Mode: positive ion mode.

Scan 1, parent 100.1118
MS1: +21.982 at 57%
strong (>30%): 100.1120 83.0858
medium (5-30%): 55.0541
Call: Ion formula C6H14N+; adduct and structure open. tR 320 s. Energy setting: 50.
Assigned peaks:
  m/z 100.1120 precursor
  m/z 83.0858 C6H11+
  m/z 55.0541 C4H7+

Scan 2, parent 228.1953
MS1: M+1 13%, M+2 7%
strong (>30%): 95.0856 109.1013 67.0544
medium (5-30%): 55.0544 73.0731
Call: Ion formula C13H26NO2+; adduct and structure open. tR 324 s. Energy setting: 50.
Assigned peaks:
  m/z 109.1013 C8H13+
  m/z 95.0856 C7H11+
  m/z 67.0544 C5H7+
  m/z 55.0544 C4H7+

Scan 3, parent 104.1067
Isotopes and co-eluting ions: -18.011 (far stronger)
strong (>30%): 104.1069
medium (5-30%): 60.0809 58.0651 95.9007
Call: Ion formula C5H14NO+; adduct and structure open. tR 321 s. Energy setting: 50.
Assigned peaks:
  m/z 104.1069 precursor
  m/z 60.0809 C3H10N+
  m/z 58.0651 C3H8N+

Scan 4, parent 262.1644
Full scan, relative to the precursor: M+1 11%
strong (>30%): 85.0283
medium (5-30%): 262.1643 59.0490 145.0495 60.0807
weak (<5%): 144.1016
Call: CAR 5:0;O, C12H23NO5, [M+H]+; acylcarnitine by its class-specific fragments. tR 324 s. Energy setting: 50.
Assigned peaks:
  m/z 262.1643 precursor
  m/z 145.0495 C6H9O4+
  m/z 85.0283 C4H5O2+
  m/z 60.0807 C3H10N+
  m/z 59.0490 C3H7O+

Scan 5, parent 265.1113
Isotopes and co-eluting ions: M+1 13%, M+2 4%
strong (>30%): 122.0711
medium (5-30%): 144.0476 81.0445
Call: C12H17N4OS, seen as [M]+. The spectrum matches Thiamine, Cc1ncc(C[n+]2csc(CCO)c2C)c(=N)[nH]1 (MSI level 2). tR 322 s. Energy setting: 50.
Assigned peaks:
  m/z 144.0476 C6H10NOS+
  m/z 122.0711 C6H8N3+
  m/z 81.0445 C4H5N2+

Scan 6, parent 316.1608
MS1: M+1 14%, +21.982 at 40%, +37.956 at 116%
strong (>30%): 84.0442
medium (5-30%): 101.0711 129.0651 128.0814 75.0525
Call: Ion C12H22N5O5+, likely [M+H]+ of C12H21N5O5; structure open. tR 325 s. Energy setting: 50.
Chance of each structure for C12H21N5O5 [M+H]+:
  N2-Acetyl-glutaminyl-glutamamide, CC(=O)NC(CCC(N)=O)C(=O)NC(CCC(N)=O)C(N)=O 29%
  NC(=O)CCC(N)C(=O)NC(CCC(N)=O)C(=O)NCC=O (in silico) 3%
  not listed 68%
Assigned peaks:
  m/z 129.0651 C5H9N2O2+
  m/z 128.0814 C5H10N3O+
  m/z 101.0711 C4H9N2O+
  m/z 84.0442 C4H6NO+

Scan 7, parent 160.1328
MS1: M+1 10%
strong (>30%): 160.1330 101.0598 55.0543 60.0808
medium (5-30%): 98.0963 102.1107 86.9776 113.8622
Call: Ion formula C8H18NO2+; adduct and structure open. tR 318 s. Energy setting: 50.
Assigned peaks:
  m/z 160.1330 precursor
  m/z 101.0598 C5H9O2+
  m/z 98.0963 C6H12N+
  m/z 60.0808 C3H10N+
  m/z 55.0543 C4H7+

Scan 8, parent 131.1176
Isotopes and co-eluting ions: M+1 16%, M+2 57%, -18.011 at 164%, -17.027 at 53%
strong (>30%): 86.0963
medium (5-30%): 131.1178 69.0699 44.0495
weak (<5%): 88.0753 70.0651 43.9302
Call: Ion C6H15N2O+, likely [M+H]+ of C6H14N2O; structure open. tR 323 s. Energy setting: 50.
Chance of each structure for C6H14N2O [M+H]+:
  isoleucinamide, CCC(C)C(N)C(N)=O 22%
  CC(C)CC(N)C(N)=O 11%
  not listed 67%
Assigned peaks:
  m/z 131.1178 precursor
  m/z 88.0753 C4H10NO+
  m/z 86.0963 C5H12N+
  m/z 69.0699 C5H9+
  m/z 44.0495 C2H6N+

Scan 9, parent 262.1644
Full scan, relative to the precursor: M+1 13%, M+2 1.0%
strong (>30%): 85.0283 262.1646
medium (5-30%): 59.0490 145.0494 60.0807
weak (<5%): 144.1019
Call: acylcarnitine; CAR 5:0;O; C12H23NO5; [M+H]+. tR 320 s. Energy setting: 50.
Assigned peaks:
  m/z 262.1646 precursor
  m/z 145.0494 C6H9O4+
  m/z 85.0283 C4H5O2+
  m/z 60.0807 C3H10N+
  m/z 59.0490 C3H7O+

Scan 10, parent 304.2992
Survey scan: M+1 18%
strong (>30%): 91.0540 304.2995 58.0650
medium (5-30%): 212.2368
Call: Ion formula C21H38N+; adduct and structure open. Class: Benzene and substituted derivatives. tR 323 s. Energy setting: 50.
Assigned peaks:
  m/z 304.2995 precursor
  m/z 212.2368 C14H30N+
  m/z 91.0540 C7H7+
  m/z 58.0650 C3H8N+

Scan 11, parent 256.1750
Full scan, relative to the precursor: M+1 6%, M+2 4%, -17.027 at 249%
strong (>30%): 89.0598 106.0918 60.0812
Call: Ion formula C10H26NO6+; adduct and structure open. Another ion of the same compound would help confirm this. tR 321 s. Energy setting: 50.
Assigned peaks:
  m/z 89.0598 C4H9O2+

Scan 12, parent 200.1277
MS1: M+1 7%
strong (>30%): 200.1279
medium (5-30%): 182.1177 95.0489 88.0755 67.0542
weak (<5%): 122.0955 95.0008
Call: Ion C10H18NO3+, likely [M+H]+ of C10H17NO3; structure open. tR 322 s. Energy setting: 50.
Assigned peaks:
  m/z 200.1279 precursor
  m/z 182.1177 C10H16NO2+
  m/z 122.0955 C8H12N+
  m/z 95.0489 C6H7O+
  m/z 88.0755 C4H10NO+
  m/z 67.0542 C5H7+

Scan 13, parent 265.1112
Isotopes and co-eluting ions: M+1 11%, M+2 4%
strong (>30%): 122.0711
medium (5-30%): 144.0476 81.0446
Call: Ion formula C12H17N4OS+; adduct and structure open. tR 326 s. Energy setting: 50.
Assigned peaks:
  m/z 144.0476 C6H10NOS+
  m/z 122.0711 C6H8N3+
  m/z 81.0446 C4H5N2+

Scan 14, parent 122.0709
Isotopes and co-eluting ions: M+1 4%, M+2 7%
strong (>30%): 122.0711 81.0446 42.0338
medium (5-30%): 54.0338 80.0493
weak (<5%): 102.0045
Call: Ion formula C6H8N3+; adduct and structure open. tR 322 s. Energy setting: 50.
Assigned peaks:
  m/z 122.0711 precursor
  m/z 81.0446 C4H5N2+
  m/z 80.0493 C5H6N+
  m/z 54.0338 C3H4N+
  m/z 42.0338 C2H4N+

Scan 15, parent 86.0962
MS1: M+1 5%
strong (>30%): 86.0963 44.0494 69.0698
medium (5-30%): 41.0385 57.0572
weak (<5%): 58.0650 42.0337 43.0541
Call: Ion formula C5H12N+; adduct and structure open. May be an in-source fragment. tR 322 s. Energy setting: 50.
Assigned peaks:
  m/z 86.0963 precursor
  m/z 69.0698 C5H9+
  m/z 58.0650 C3H8N+
  m/z 44.0494 C2H6N+
  m/z 42.0337 C2H4N+
  m/z 41.0385 C3H5+

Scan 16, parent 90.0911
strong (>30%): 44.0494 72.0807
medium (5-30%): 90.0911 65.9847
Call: Ion C4H12NO+, likely [M+H]+ of C4H11NO; structure open. tR 325 s. Energy setting: 50.
Chance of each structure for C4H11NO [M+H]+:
  2-(ethylamino)ethanol, CCNCCO 27%
  Dimethylethanolamine, CN(C)CCO 25%
  3-(methylamino)propan-1-ol, CNCCCO 5%
  not listed 43%
Assigned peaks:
  m/z 90.0911 precursor
  m/z 72.0807 C4H10N+
  m/z 44.0494 C2H6N+

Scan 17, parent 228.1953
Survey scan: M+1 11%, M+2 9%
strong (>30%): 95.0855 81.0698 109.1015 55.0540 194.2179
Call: Ion formula C13H26NO2+; adduct and structure open. tR 319 s. Energy setting: 50.
Chance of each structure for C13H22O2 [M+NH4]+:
  Neryl propionate, CCC(=O)OCC=C(C)CCC=C(C)C 26%
  not listed 74%
Assigned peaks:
  m/z 109.1015 C8H13+
  m/z 95.0855 C7H11+
  m/z 81.0698 C6H9+
  m/z 55.0540 C4H7+

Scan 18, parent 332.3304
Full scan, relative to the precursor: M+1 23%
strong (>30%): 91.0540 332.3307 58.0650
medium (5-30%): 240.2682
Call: Benzyl-dimethyl-tetradecylammonium, CCCCCCCCCCCCCC[N+](C)(C)Cc1ccccc1 or a close isomer (C23H42N, [M]+). tR 322 s. Energy setting: 50.
Chance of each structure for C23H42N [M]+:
  Benzyl-dimethyl-tetradecylammonium, CCCCCCCCCCCCCC[N+](C)(C)Cc1ccccc1 97%
  not listed 3%
Assigned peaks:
  m/z 332.3307 precursor
  m/z 240.2682 C16H34N+
  m/z 91.0540 C7H7+
  m/z 58.0650 C3H8N+

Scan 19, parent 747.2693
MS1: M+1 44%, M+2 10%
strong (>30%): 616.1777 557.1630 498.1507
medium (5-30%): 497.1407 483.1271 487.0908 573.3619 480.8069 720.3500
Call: Formula only (level 4): C37H46BrF3N4O4, [M+H]+. tR 318 s. Energy setting: 50.
Assigned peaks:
  m/z 487.0908 C25H25BrFO4+

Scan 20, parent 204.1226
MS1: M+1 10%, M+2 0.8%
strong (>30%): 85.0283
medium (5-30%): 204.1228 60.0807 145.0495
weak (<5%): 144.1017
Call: Ion formula C9H18NO4+; adduct and structure open. Class: Carboxylic acids and derivatives. tR 322 s. Energy setting: 50.
Assigned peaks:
  m/z 204.1228 precursor
  m/z 145.0495 C6H9O4+
  m/z 85.0283 C4H5O2+
  m/z 60.0807 C3H10N+

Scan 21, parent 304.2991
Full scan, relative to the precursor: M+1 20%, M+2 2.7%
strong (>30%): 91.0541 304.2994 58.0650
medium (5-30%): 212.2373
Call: Benzododecinium, CCCCCCCCCCCC[N+](C)(C)Cc1ccccc1 or a close isomer (C21H38N, [M]+). tR 319 s. Energy setting: 50.
Chance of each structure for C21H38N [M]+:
  Benzododecinium, CCCCCCCCCCCC[N+](C)(C)Cc1ccccc1 97%
  not listed 3%
Assigned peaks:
  m/z 304.2994 precursor
  m/z 212.2373 C14H30N+
  m/z 91.0541 C7H7+
  m/z 58.0650 C3H8N+

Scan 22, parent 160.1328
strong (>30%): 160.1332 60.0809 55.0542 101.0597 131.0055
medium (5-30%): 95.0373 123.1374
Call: Ion formula C8H18NO2+; adduct and structure open. tR 323 s. Energy setting: 50.
Assigned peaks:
  m/z 160.1332 precursor
  m/z 101.0597 C5H9O2+
  m/z 60.0809 C3H10N+
  m/z 55.0542 C4H7+

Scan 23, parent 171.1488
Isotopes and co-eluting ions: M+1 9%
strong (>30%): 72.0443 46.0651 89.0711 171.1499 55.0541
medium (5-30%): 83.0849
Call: [M+H]+ of C9H18N2O: 3-Cyclohexyl-1,1-dimethylurea, CN(C)C(=O)NC1CCCCC1. Class: Organic carbonic acids and derivatives. tR 320 s. Energy setting: 50.
Chance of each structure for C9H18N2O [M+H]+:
  3-Cyclohexyl-1,1-dimethylurea, CN(C)C(=O)NC1CCCCC1 92%
  not listed 8%
Assigned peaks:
  m/z 171.1499 precursor
  m/z 89.0711 C3H9N2O+
  m/z 83.0849 C6H11+
  m/z 72.0443 C3H6NO+
  m/z 55.0541 C4H7+
  m/z 46.0651 C2H8N+

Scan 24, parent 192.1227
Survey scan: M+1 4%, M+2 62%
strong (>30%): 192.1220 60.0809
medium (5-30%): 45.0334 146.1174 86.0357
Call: Ion formula C8H18NO4+; adduct and structure open. tR 322 s. Energy setting: 50.
Assigned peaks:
  m/z 192.1220 precursor
  m/z 146.1174 C7H16NO2+
  m/z 60.0809 C3H10N+
  m/z 45.0334 C2H5O+

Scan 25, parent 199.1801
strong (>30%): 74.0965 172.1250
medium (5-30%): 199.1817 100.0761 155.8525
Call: Ion C11H23N2O+, likely [M+H]+ of C11H22N2O; structure open. Class: Organic carbonic acids and derivatives. tR 326 s. Energy setting: 50.
Chance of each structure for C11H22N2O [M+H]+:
  3-cyclohexyl-1,1-diethylurea, CCN(CC)C(=O)NC1CCCCC1 37%
  not listed 63%
Assigned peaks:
  m/z 199.1817 precursor
  m/z 100.0761 C5H10NO+
  m/z 74.0965 C4H12N+

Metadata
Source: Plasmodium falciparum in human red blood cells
MS platform: Thermo Orbitrap Exploris 240
Time: 12 h
Strain: PfD7-GFP
Dose: 41 µM
Material: red blood cells
Health: infected
Sample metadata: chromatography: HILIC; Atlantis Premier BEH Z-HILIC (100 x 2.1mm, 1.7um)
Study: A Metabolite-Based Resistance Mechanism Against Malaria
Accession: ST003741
